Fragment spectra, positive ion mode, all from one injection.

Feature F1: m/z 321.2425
strong (>30%): 81.070 [C6H9+] 93.070 [C7H9+] 95.086 [C7H11+] 105.070 [C8H9+] 107.086 [C8H11+] 109.101 [C8H13+] 119.086 [C9H11+] 121.101 [C9H13+] 123.117 [C9H15+ (loss of C11H18O3)] 177.055
Identity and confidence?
The ion is C20H33O3+. (p = 1.00). tR 515 s.

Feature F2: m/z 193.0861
strong (>30%): 105.070 [C8H9+ (loss of C3H4O3)] 133.065 [C9H9O+ (loss of C2H4O2)] 133.101 161.060 [C10H9O2+ (loss of CH4O)] 175.148
medium (5-30%): 81.034 [C5H5O+ (loss of C6H8O2)] 95.049 [C6H7O+ (loss of C5H6O2)] 115.054 [C9H7+ (loss of C2H6O3)] 119.086 [C9H11+ (loss of C2H2O3)] 193.086 [C11H13O3+ precursor]
Which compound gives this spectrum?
The ion is C11H13O3+. (p = 1.00). tR 517 s.

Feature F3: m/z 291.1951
strong (>30%): 79.055 [C6H7+] 81.070 [C6H9+] 91.054 [C7H7+] 93.070 [C7H9+ (loss of C11H18O3)] 109.065 [C7H9O+ (loss of C11H18O2)] 119.086 [C9H11+ (loss of C9H16O3)] 131.086 [C10H11+ (loss of C8H16O3)] 135.081 [C9H11O+ (loss of C9H16O2)] 273.185 [C18H25O2+ (loss of H2O)] 291.195 [C18H27O3+ precursor]
Best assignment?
The ion is C18H27O3+. (p = 1.00). tR 520 s.

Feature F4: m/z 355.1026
strong (>30%): 163.039 [C9H7O3+ (loss of C7H12O6)]
medium (5-30%): 135.044 [C8H7O2+] 145.029 [C9H5O2+]
weak (<5%): 89.039 [C7H5+] 117.034 [C8H5O+]
Annotation?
[M+H]+ of Chlorogenic Acid (C16H18O9); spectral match. O=C(C=Cc1ccc(O)c(O)c1)OC1CC(O)(C(=O)O)CC(O)C1O The spectrum does not separate it from Cryptochlorogenic acid (O=C(C=Cc1ccc(O)c(O)c1)OC1C(O)CC(O)(C(=O)O)CC1O). (Organic oxygen compounds / Organooxygen compounds). tR 521 s.

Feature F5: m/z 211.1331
strong (>30%): 79.054 [C6H7+ (loss of C6H12O3)] 81.034 [C5H5O+ (loss of C7H14O2)] 81.070 [C6H9+ (loss of C6H10O3)] 83.049 [C5H7O+ (loss of C7H12O2)] 83.086 [C6H11+ (loss of C6H8O3)] 91.054 [C7H7+ (loss of C5H12O3)] 95.049 [C6H7O+ (loss of C6H12O2)] 95.086 [C7H11+ (loss of C5H8O3)] 167.071 [C9H11O3+ (loss of C3H8)] 193.123 [C12H17O2+ (loss of H2O)]
What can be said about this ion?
Likely formula C12H18O3 ([M+H]+, ion C12H19O3+). (p = 0.87). tR 522 s.

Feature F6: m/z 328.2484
strong (>30%): 166.123 [C10H16NO+ (loss of C8H18O3)] 184.133 [C10H18NO2+ (loss of C8H16O2)] 202.144 [C10H20NO3+ (loss of C8H14O)]
medium (5-30%): 81.070 [C6H9+] 83.086 [C6H11+] 93.070 [C7H9+] 138.128 [C9H16N+ (loss of C9H18O4)] 182.154 [C11H20NO+ (loss of C7H14O3)] 293.211 [C18H29O3+ (loss of H2O + NH3)] 310.237 [C18H32NO3+ (loss of H2O)]
Best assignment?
Likely formula C18H33NO4 ([M+H]+, ion C18H34NO4+). (p = 0.81). tR 522 s.

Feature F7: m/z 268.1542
strong (>30%): 250.144 [C14H20NO3+ (loss of H2O)] 268.154 [C14H22NO4+ precursor]
medium (5-30%): 122.060 [C7H8NO+ (loss of C7H14O3)] 136.076 [C8H10NO+ (loss of C6H12O3)]
weak (<5%): 94.065 135.068 204.138 [C13H18NO+ (loss of CH2O2 + H2O)] 232.134 [C14H18NO2+ (loss of 2 H2O)]
Annotation?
Likely formula C14H21NO4 ([M+H]+, ion C14H22NO4+). (p = 0.84). tR 524 s.

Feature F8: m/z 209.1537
strong (>30%): 83.049 [C5H7O+ (loss of C8H14O)] 107.086 [C8H11+ (loss of C5H10O2)] 109.065 [C7H9O+ (loss of C6H12O)] 121.065 [C8H9O+ (loss of C5H12O)] 121.101 [C9H13+ (loss of C4H8O2)] 149.060 149.096 [C10H13O+ (loss of C3H8O)] 151.112 [C10H15O+ (loss of C3H6O)] 191.143 [C13H19O+ (loss of H2O)] 209.154 [C13H21O2+ precursor]
Best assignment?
The ion is C13H21O2+. (p = 1.00). tR 525 s.

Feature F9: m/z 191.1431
strong (>30%): 107.086 [C8H11+ (loss of C5H8O)] 131.086 [C10H11+ (loss of C3H8O)] 135.081 [C9H11O+ (loss of C4H8)] 173.133 [C13H17+ (loss of H2O)] 191.143 [C13H19O+ precursor]
medium (5-30%): 105.070 [C8H9+ (loss of C5H10O)] 109.101 [C8H13+ (loss of C5H6O)] 121.065 [C8H9O+ (loss of C5H10)] 121.101 [C9H13+ (loss of C4H6O)] 133.101 [C10H13+ (loss of C3H6O)]
Annotation?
The ion is C13H19O+. (p = 1.00). tR 525 s.

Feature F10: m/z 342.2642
strong (>30%): 198.149 [C11H20NO2+ (loss of C8H16O2)] 216.160 [C11H22NO3+ (loss of C8H14O)]
medium (5-30%): 70.066 [C4H8N+] 81.070 [C6H9+] 180.139 [C11H18NO+ (loss of C8H18O3)] 342.265 [C19H36NO4+ precursor]
weak (<5%): 82.065 [C5H8N+] 84.045 [C4H6NO+] 142.123 324.253
What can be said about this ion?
The ion is C19H36NO4+. (p = 0.99). tR 526 s.

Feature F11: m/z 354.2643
strong (>30%): 81.070 [C6H9+] 184.133 [C10H18NO2+ (loss of C10H18O2)] 210.149 [C12H20NO2+ (loss of C8H16O2)] 228.160 [C12H22NO3+ (loss of C8H14O)] 354.265 [C20H36NO4+ precursor]
medium (5-30%): 166.123 [C10H16NO+ (loss of C10H20O3)] 182.154 [C11H20NO+ (loss of C9H16O3)] 198.149 [C11H20NO2+ (loss of C9H16O2)] 202.144 [C10H20NO3+ (loss of C10H16O)] 226.144 [C12H20NO3+ (loss of C8H16O)]
Identity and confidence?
The ion is C20H36NO4+. (p = 0.99). tR 526 s.

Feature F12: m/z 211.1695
strong (>30%): 95.086 [C7H11+ (loss of C6H12O2)] 109.101 [C8H13+ (loss of C5H10O2)] 135.117 [C10H15+ (loss of C3H8O2)]
medium (5-30%): 81.070 [C6H9+ (loss of C7H14O2)] 107.086 [C8H11+ (loss of C5H12O2)] 119.086 133.101 [C10H13+ (loss of C3H10O2)] 137.096 [C9H13O+ (loss of C4H10O)] 175.148 [C13H19+ (loss of 2 H2O)] 193.159 [C13H21O+ (loss of H2O)]
Annotation?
Likely formula C13H22O2 ([M+H]+, ion C13H23O2+). (p = 0.82). tR 527 s.

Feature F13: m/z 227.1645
strong (>30%): 79.055 [C6H7+ (loss of C7H16O3)] 81.070 [C6H9+ (loss of C7H14O3)] 93.070 [C7H9+ (loss of C6H14O3)] 95.086 [C7H11+ (loss of C6H12O3)] 107.086 [C8H11+ (loss of C5H12O3)] 109.101 [C8H13+ (loss of C5H10O3)] 121.101 [C9H13+ (loss of C4H10O3)] 125.096 [C8H13O+ (loss of C5H10O2)] 173.133 [C13H17+ (loss of 3 H2O)] 191.143 [C13H19O+ (loss of 2 H2O)]
Identity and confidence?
The ion is C13H23O3+. (p = 1.00). tR 528 s.

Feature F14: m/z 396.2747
strong (>30%): 254.175 [C14H24NO3+ (loss of C8H14O2)] 396.276 [C22H38NO5+ precursor]
medium (5-30%): 70.066 [C4H8N+] 236.165 [C14H22NO2+ (loss of C8H16O3)]
weak (<5%): 81.070 [C6H9+] 154.087 [C8H12NO2+] 226.181 324.059 340.091
Which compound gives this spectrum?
Tentative composition C22H38NO5+. (p = 0.51). tR 528 s.

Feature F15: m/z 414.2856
strong (>30%): 98.060 [C5H8NO+] 252.160 [C14H22NO3+ (loss of C8H18O3)] 288.181 [C14H26NO5+ (loss of C8H14O)]
medium (5-30%): 86.060 [C4H8NO+] 87.044 [C4H7O2+] 126.055 [C6H8NO2+] 149.096 [C10H13O+] 300.058 396.080 414.287 [C22H40NO6+ precursor]
What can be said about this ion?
Likely formula C22H39NO6 ([M+H]+, ion C22H40NO6+). (p = 0.78). tR 529 s.

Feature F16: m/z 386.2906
strong (>30%): 198.149 [C11H20NO2+ (loss of C10H20O3)] 216.160 [C11H22NO3+ (loss of C10H18O2)]
medium (5-30%): 70.066 [C4H8N+] 81.070 [C6H9+] 142.123 [C8H16NO+] 180.139 [C11H18NO+] 368.281 [C21H38NO4+ (loss of H2O)] 386.293 [C21H40NO5+ precursor]
weak (<5%): 82.065 [C5H8N+] 84.045 [C4H6NO+]
Best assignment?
Likely formula C21H39NO5 ([M+H]+, ion C21H40NO5+). (p = 0.92). tR 530 s.

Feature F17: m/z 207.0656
strong (>30%): 91.054 [C7H7+ (loss of C4H4O4)] 119.049 [C8H7O+ (loss of C3H4O3)] 147.044 [C9H7O2+ (loss of C2H4O2)] 164.047 [C9H8O3+•] 175.039 [C10H7O3+ (loss of CH4O)] 179.071 [C10H11O3+ (loss of CO)] 207.066 [C11H11O4+ precursor]
medium (5-30%): 149.024 [C8H5O3+ (loss of C3H6O)] 151.076 [C9H11O2+ (loss of C2O2)] 192.042 [C10H8O4+•]
What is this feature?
The ion is C11H11O4+. Likely class: Cinnamic acids and derivatives. (p = 1.00). tR 533 s.

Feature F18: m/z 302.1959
strong (>30%): 210.149 [C12H20NO2+ (loss of C3H8O3)] 228.160 [C12H22NO3+ (loss of C3H6O2)] 256.191 [C14H26NO3+ (loss of CH2O2)] 302.196 [C15H28NO5+ precursor]
medium (5-30%): 70.065 [C4H8N+] 80.050 [C5H6N+] 81.070 [C6H9+] 93.070 [C7H9+] 112.076 [C6H10NO+ (loss of C9H18O4)] 192.139 [C12H18NO+ (loss of C3H10O4)]
What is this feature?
Likely formula C15H27NO5 ([M+H]+, ion C15H28NO5+). (p = 0.97). tR 534 s.

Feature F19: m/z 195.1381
strong (>30%): 79.055 [C6H7+ (loss of C6H12O2)] 81.070 [C6H9+ (loss of C6H10O2)] 91.054 [C7H7+ (loss of C5H12O2)] 93.070 [C7H9+ (loss of C5H10O2)] 95.086 [C7H11+ (loss of C5H8O2)] 107.086 [C8H11+ (loss of C4H8O2)] 133.101 [C10H13+ (loss of C2H6O2)] 135.117 [C10H15+ (loss of C2H4O2)] 145.029 177.055
Which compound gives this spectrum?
The ion is C12H19O2+. (p = 1.00). tR 535 s.

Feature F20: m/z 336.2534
strong (>30%): 124.076 [C7H10NO+] 267.183 [C15H25NO3+•] 336.253 [C20H34NO3+ precursor]
medium (5-30%): 85.052 98.060 [C5H8NO+] 138.091 [C8H12NO+ (loss of C12H22O2)]
weak (<5%): 96.081 152.108 153.115 208.170 [C13H22NO+ (loss of C7H12O2)]
Best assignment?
The ion is C20H34NO3+. (p = 1.00). tR 536 s.

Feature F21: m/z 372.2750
strong (>30%): 166.123 [C10H16NO+] 184.134 [C10H18NO2+ (loss of C10H20O3)] 230.175 [C12H24NO3+ (loss of C8H14O2)] 354.265 [C20H36NO4+ (loss of H2O)]
medium (5-30%): 81.070 [C6H9+] 121.101 [C9H13+] 138.128 [C9H16N+] 158.118 [C8H16NO2+] 202.144 [C10H20NO3+ (loss of C10H18O2)] 216.160 [C11H22NO3+ (loss of C9H16O2)]
Which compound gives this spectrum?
Likely formula C20H37NO5 ([M+H]+, ion C20H38NO5+). (p = 0.87). tR 541 s.

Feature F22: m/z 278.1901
strong (>30%): 91.054 [C7H7+ benzyl/tropylium] 105.070 [C8H9+ (loss of C12H15N)] 233.133 [C18H17+ (loss of C2H7N)] 278.190 [C20H24N+ precursor]
medium (5-30%): 84.081 [C5H10N+ (loss of C15H14)] 117.070 [C9H9+ (loss of C11H15N)] 155.086 [C12H11+ (loss of C8H13N)] 191.086 [C15H11+ (loss of C5H13N)] 205.101 [C16H13+ (loss of C4H11N)] 218.110 [C17H14+•]
Which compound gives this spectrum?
C20H23N, seen as [M+H]+. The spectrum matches Amitriptyline, CN(C)CCC=C1c2ccccc2CCc2ccccc21 (MSI level 2). (Dibenzocycloheptenes). tR 542 s.

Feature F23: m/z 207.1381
strong (>30%): 207.138 [C13H19O2+ precursor]
medium (5-30%): 91.054 [C7H7+ (loss of C6H12O2)] 93.070 [C7H9+ (loss of C6H10O2)] 105.070 [C8H9+ (loss of C5H10O2)] 107.086 [C8H11+ (loss of C5H8O2)] 119.049 [C8H7O+ (loss of C5H12O)] 119.086 [C9H11+ (loss of C4H8O2)] 147.117 [C11H15+ (loss of C2H4O2)] 161.133 [C12H17+ (loss of CH2O2)] 189.128 [C13H17O+ (loss of H2O)]
Identity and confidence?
The ion is C13H19O2+. (p = 1.00). tR 542 s.

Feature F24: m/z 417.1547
strong (>30%): 167.071 [C9H11O3+]
medium (5-30%): 145.065 [C10H9O+] 173.060 [C11H9O2+] 181.050 [C9H9O4+] 210.149 228.160 233.081 [C13H13O4+ (loss of C9H12O4)] 274.202 387.145 [C21H23O7+ (loss of CH2O)] 417.156 [C22H25O8+ precursor]
Identity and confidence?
The ion is C22H25O8+. (p = 0.99). tR 543 s.
Possible structures for C22H26O9 [M+H-H2O]+ (probability): Ciwujiatone, COc1cc(C(=O)C2COC(c3cc(OC)c(O)c(OC)c3)C2CO)cc(OC)c1O 22%; something else 78%

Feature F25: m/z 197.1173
strong (>30%): 107.086 [C8H11+ (loss of C3H6O3)] 133.101 [C10H13+ (loss of CH2O2 + H2O)] 135.117 [C10H15+ (loss of CH2O3)] 161.096 [C11H13O+ (loss of 2 H2O)] 179.107 [C11H15O2+ (loss of H2O)] 197.117 [C11H17O3+ precursor]
medium (5-30%): 91.054 [C7H7+ (loss of C4H10O3)] 93.070 [C7H9+ (loss of C4H8O3)] 105.070 [C8H9+ (loss of C3H8O3)] 119.086 [C9H11+ (loss of C2H6O3)]
Annotation?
Putatively Loliolide (C11H16O3, [M+H]+): CC1(C)CC(O)CC2(C)OC(=O)C=C12. Belongs to Benzofurans. tR 544 s.

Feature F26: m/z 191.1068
strong (>30%): 107.049 [C7H7O+ (loss of C5H8O)] 131.086 [C10H11+ (loss of C2H4O2)] 145.101 [C11H13+ (loss of CH2O2)] 155.086 [C12H11+ (loss of 2 H2O)] 163.112 [C11H15O+ (loss of CO)] 173.096 [C12H13O+ (loss of H2O)] 191.107 [C12H15O2+ precursor]
medium (5-30%): 91.054 [C7H7+ (loss of C5H8O2)] 95.049 [C6H7O+ (loss of C6H8O)] 145.065 [C10H9O+ (loss of C2H6O)]
Best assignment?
The ion is C12H15O2+. (p = 1.00). tR 545 s.

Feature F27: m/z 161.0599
strong (>30%): 133.065 [C9H9O+ (loss of CO)] 161.060 [C10H9O2+ precursor]
medium (5-30%): 105.070 [C8H9+ (loss of C2O2)] 115.054 [C9H7+ (loss of CH2O2)]
weak (<5%): 79.054 91.054 103.054 119.086 133.101 143.049
Annotation?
The ion is C10H9O2+. (p = 1.00). tR 547 s.

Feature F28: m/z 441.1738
strong (>30%): 287.037 [C9H12NaO9+ (loss of C10H18O)] 289.053 [C9H14NaO9+ (loss of C10H16O)] 441.174 [C19H30NaO10+ precursor]
medium (5-30%): 118.086 193.120 [C10H18NaO2+] 243.048 [C8H12NaO7+ (loss of C11H18O3)] 245.063 [C8H14NaO7+ (loss of C11H16O3)] 397.184 [C18H30NaO8+ (loss of CO2)]
weak (<5%): 93.070 323.147 [C15H24NaO6+ (loss of C4H6O4)]
Identity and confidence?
Likely formula C19H30O10 ([M+Na]+, ion C19H30NaO10+). (p = 0.97). tR 548 s.

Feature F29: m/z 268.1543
strong (>30%): 250.144 [C14H20NO3+ (loss of H2O)] 268.154 [C14H22NO4+ precursor]
medium (5-30%): 122.060 [C7H8NO+ (loss of C7H14O3)] 135.068 136.076 [C8H10NO+ (loss of C6H12O3)]
weak (<5%): 94.065 108.044 134.060 204.139 [C13H18NO+ (loss of CH2O2 + H2O)] 232.133 [C14H18NO2+ (loss of 2 H2O)]
Which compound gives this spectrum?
The ion is C14H22NO4+. (p = 1.00). tR 549 s.

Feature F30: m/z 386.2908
strong (>30%): 166.123 [C10H16NO+] 184.133 [C10H18NO2+] 216.160 [C11H22NO3+ (loss of C10H18O2)] 230.175 [C12H24NO3+ (loss of C9H16O2)]
medium (5-30%): 81.070 [C6H9+] 121.101 [C9H13+] 138.128 [C9H16N+] 208.133 [C12H18NO2+ (loss of C9H22O3)] 240.160 [C13H22NO3+ (loss of C8H18O2)] 368.280 [C21H38NO4+ (loss of H2O)]
Identity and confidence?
Likely formula C21H39NO5 ([M+H]+, ion C21H40NO5+). (p = 0.96). tR 551 s.

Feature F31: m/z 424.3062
strong (>30%): 254.175 [C14H24NO3+ (loss of C10H18O2)] 424.307 [C24H42NO5+ precursor]
medium (5-30%): 70.066 [C4H8N+] 81.070 [C6H9+] 102.092 [C5H12NO+] 180.139 [C11H18NO+] 182.118 [C10H16NO2+] 203.053 236.165 [C14H22NO2+ (loss of C10H20O3)] 392.169
Annotation?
Tentative composition C24H42NO5+. (p = 0.58). tR 552 s.

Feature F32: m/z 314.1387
strong (>30%): 121.065 [C8H9O+ (loss of C10H11NO3)] 145.029 [C9H5O2+ (loss of C9H15NO2)] 177.055 [C10H9O3+ (loss of C8H11NO)] 250.144
medium (5-30%): 93.070 [C7H9+] 117.034 [C8H5O+ (loss of C10H15NO3)] 212.165 240.160 268.155 314.137 [C18H20NO4+ precursor]
Identity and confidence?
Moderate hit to feruloyltyramine, COc1cc(C=CC(=O)NCCc2ccc(O)cc2)ccc1O; C18H19NO4 as [M+H]+. The formula is firmer than the structure. (Phenols). tR 556 s.

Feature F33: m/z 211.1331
strong (>30%): 81.034 [C5H5O+ (loss of C7H14O2)] 81.070 [C6H9+ (loss of C6H10O3)] 83.049 [C5H7O+ (loss of C7H12O2)] 83.086 [C6H11+ (loss of C6H8O3)] 91.054 [C7H7+ (loss of C5H12O3)] 95.049 [C6H7O+ (loss of C6H12O2)] 193.123 [C12H17O2+ (loss of H2O)]
medium (5-30%): 79.055 [C6H7+ (loss of C6H12O3)] 105.070 [C8H9+ (loss of C4H10O3)] 157.102 [C12H13+ (loss of 3 H2O)]
Which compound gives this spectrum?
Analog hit: Brassylic acid | O=C(O)CCCCCCCCCCCC(=O)O | [M+H-H2O]+ | delta -16.0313 | -CH4. That gives C12H19O3+. The formula is firmer than the structure. tR 556 s.

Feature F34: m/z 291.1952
strong (>30%): 79.055 [C6H7+] 81.070 [C6H9+] 119.086 [C9H11+ (loss of C9H16O3)] 135.081 [C9H11O+ (loss of C9H16O2)] 273.185 [C18H25O2+ (loss of H2O)] 291.195 [C18H27O3+ precursor]
medium (5-30%): 91.054 [C7H7+] 93.070 [C7H9+ (loss of C11H18O3)] 95.086 [C7H11+ (loss of C11H16O3)] 147.081 [C10H11O+ (loss of C8H16O2)]
Which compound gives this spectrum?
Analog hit: 8-[3-oxo-2-[(E)-pent-2-enyl]cyclopenten-1-yl]octanoic acid | CCC=CCC1=C(CCCCCCCC(=O)O)CCC1=O | [M+H]+ | delta -2.0157 | -H2. Likely C18H26O3, observed as [M+H]+. Suggests two fewer hydrogens (one more ring or double bond). The scaffold is a hypothesis. tR 556 s.

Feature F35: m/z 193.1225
strong (>30%): 81.034 [C5H5O+ (loss of C7H12O)] 91.054 [C7H7+ (loss of C5H10O2)] 95.049 [C6H7O+ (loss of C6H10O)] 105.070 [C8H9+ (loss of C4H8O2)]
medium (5-30%): 79.055 [C6H7+ (loss of C6H10O2)] 133.065 [C9H9O+ (loss of C3H8O)] 133.101 [C10H13+ (loss of C2H4O2)] 161.060 175.112 [C12H15O+ (loss of H2O)] 193.123 [C12H17O2+ precursor]
What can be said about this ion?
The ion is C12H17O2+. May be an in-source fragment. (p = 1.00). tR 557 s.

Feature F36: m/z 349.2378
strong (>30%): 79.055 [C6H7+] 81.070 [C6H9+] 91.054 [C7H7+] 93.070 [C7H9+] 105.070 [C8H9+] 107.086 [C8H11+] 133.101 [C10H13+] 145.101 [C11H13+] 275.201 [C18H27O2+ (loss of C3H6O2)] 349.239 [C21H33O4+ precursor]
Identity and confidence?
The ion is C21H33O4+. (p = 1.00). tR 558 s.

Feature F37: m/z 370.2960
strong (>30%): 198.149 [C11H20NO2+ (loss of C10H20O2)] 244.191 [C13H26NO3+ (loss of C8H14O)]
medium (5-30%): 70.066 [C4H8N+] 81.070 [C6H9+] 142.123 [C8H16NO+] 226.180 [C13H24NO2+ (loss of C8H16O2)] 250.144 370.296 [C21H40NO4+ precursor]
weak (<5%): 102.091 [C5H12NO+] 180.138 [C11H18NO+ (loss of C10H22O3)]
Annotation?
The ion is C21H40NO4+. (p = 0.97). tR 558 s.

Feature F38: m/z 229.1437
strong (>30%): 109.101 [C8H13+ (loss of C4H8O4)] 229.144 [C12H21O4+ precursor]
medium (5-30%): 81.070 [C6H9+ (loss of C6H12O4)] 83.086 [C6H11+ (loss of C6H10O4)] 91.054 [C7H7+ (loss of C5H14O4)] 95.086 [C7H11+ (loss of C5H10O4)] 119.086 [C9H11+ (loss of C3H10O4)] 137.096 [C9H13O+ (loss of C3H8O3)] 155.107 [C9H15O2+ (loss of C3H6O2)] 173.117 [C9H17O3+ (loss of C3H4O)]
Annotation?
Likely formula C12H20O4 ([M+H]+, ion C12H21O4+). (p = 0.92). tR 558 s.

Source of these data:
Species named by the depositors: Solanum lycopersicum
Instrument: Q Exactive
Preparation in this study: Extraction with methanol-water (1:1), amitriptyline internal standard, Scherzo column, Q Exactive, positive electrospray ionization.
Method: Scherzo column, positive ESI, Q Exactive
Material: soil
Extract: methanol-water (1:1)
Dataset: Tomato Endophyte Positive Mode
Keywords: Tomato, Endophyte
MassIVE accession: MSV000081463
